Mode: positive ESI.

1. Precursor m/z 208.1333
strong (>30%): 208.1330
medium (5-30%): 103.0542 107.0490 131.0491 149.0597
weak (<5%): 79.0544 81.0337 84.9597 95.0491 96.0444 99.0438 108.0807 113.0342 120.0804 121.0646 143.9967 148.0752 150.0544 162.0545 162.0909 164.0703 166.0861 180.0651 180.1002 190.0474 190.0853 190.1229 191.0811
Ion formula C12H18NO2+; adduct and structure open. Retention 115 s.
Fragment ions: m/z 79.0544 C6H7+ | m/z 103.0542 C8H7+ | m/z 107.0490 C7H7O+ | m/z 108.0807 C7H10N+ | m/z 131.0491 C9H7O+ loss of C3H11NO | m/z 149.0597 C9H9O2+ loss of C3H9N | m/z 162.0909 C10H12NO+ loss of C2H6O | m/z 208.1330 precursor

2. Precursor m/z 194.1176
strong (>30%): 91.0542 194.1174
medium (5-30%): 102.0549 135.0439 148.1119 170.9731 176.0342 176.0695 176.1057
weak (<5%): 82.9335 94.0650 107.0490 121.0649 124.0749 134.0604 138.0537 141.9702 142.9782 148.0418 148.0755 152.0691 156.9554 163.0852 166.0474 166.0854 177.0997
Ion formula C11H16NO2+; adduct and structure open. Retention 116 s.
Candidates for C11H16NO2 [M]+, with the chance of each: benzyl-(carboxymethyl)-dimethylazanium, C[N+](C)(CC(=O)O)Cc1ccccc1, p=6% | (4-carboxyphenyl)methyl-trimethylazanium, C[N+](C)(C)Cc1ccc(C(=O)O)cc1, p=4% | none of these, p=90%
Fragment ions: m/z 91.0542 C7H7+ | m/z 102.0549 C4H8NO2+ loss of C7H8 | m/z 107.0490 C7H7O+ loss of C4H9NO | m/z 121.0649 C8H9O+ loss of C3H7NO | m/z 135.0439 C8H7O2+ loss of C3H9N | m/z 148.0755 C9H10NO+ loss of C2H6O | m/z 148.1119 C10H14N+ loss of CH2O2 | m/z 166.0854 C9H12NO2+ loss of C2H4 | m/z 194.1174 precursor

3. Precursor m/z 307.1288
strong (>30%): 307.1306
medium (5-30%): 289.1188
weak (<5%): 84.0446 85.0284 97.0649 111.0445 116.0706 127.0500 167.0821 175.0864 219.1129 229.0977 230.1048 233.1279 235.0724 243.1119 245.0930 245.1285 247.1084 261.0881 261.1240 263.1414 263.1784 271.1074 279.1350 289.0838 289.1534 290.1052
Unassigned. Retention 120 s.

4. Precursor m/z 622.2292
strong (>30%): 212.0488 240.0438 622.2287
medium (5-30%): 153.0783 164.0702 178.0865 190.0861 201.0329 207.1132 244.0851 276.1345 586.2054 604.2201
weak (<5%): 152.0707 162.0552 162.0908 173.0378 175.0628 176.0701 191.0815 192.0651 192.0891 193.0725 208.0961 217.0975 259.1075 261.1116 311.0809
Unknown. Retention 123 s.

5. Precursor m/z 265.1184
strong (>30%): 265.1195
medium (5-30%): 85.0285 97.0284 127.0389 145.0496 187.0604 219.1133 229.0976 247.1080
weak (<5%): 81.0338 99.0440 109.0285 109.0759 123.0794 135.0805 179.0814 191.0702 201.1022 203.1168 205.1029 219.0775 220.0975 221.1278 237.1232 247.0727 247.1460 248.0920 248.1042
Level 4: C13H16N2O4 | [M+H]+. Retention 125 s.
Fragment ions: m/z 81.0338 C5H5O+ | m/z 85.0285 C4H5O2+ | m/z 97.0284 C5H5O2+ | m/z 99.0440 C5H7O2+ | m/z 109.0285 C6H5O2+ | m/z 109.0759 C6H9N2+ | m/z 123.0794 C8H11O+ | m/z 127.0389 C6H7O3+ | m/z 135.0805 C9H11O+ | m/z 145.0496 C6H9O4+ | m/z 179.0814 C9H11N2O2+ loss of C4H6O2 | m/z 191.0702 C11H11O3+ loss of C2H6N2O | m/z 201.1022 C12H13N2O+ loss of CH2O2 + H2O | m/z 219.1133 C12H15N2O2+ loss of CH2O2 | m/z 220.0975 C12H14NO3+ loss of CH3NO | m/z 221.1278 C12H17N2O2+ loss of CO2 | m/z 229.0976 C13H13N2O2+ loss of 2 H2O | m/z 237.1232 C12H17N2O3+ loss of CO | m/z 247.1080 C13H15N2O3+ loss of H2O | m/z 248.0920 C13H14NO4+ loss of NH3 | m/z 265.1195 precursor

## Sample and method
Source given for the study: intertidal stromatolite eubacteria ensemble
Instrument: Q Exactive
Preparation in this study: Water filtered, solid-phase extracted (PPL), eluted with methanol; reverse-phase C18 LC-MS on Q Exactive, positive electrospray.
Site: S10
Setting: stromatolite barrage pool
Material: pool water (dissolved organic matter)
Method: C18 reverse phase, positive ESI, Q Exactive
Extract: methanol (100%)
Title: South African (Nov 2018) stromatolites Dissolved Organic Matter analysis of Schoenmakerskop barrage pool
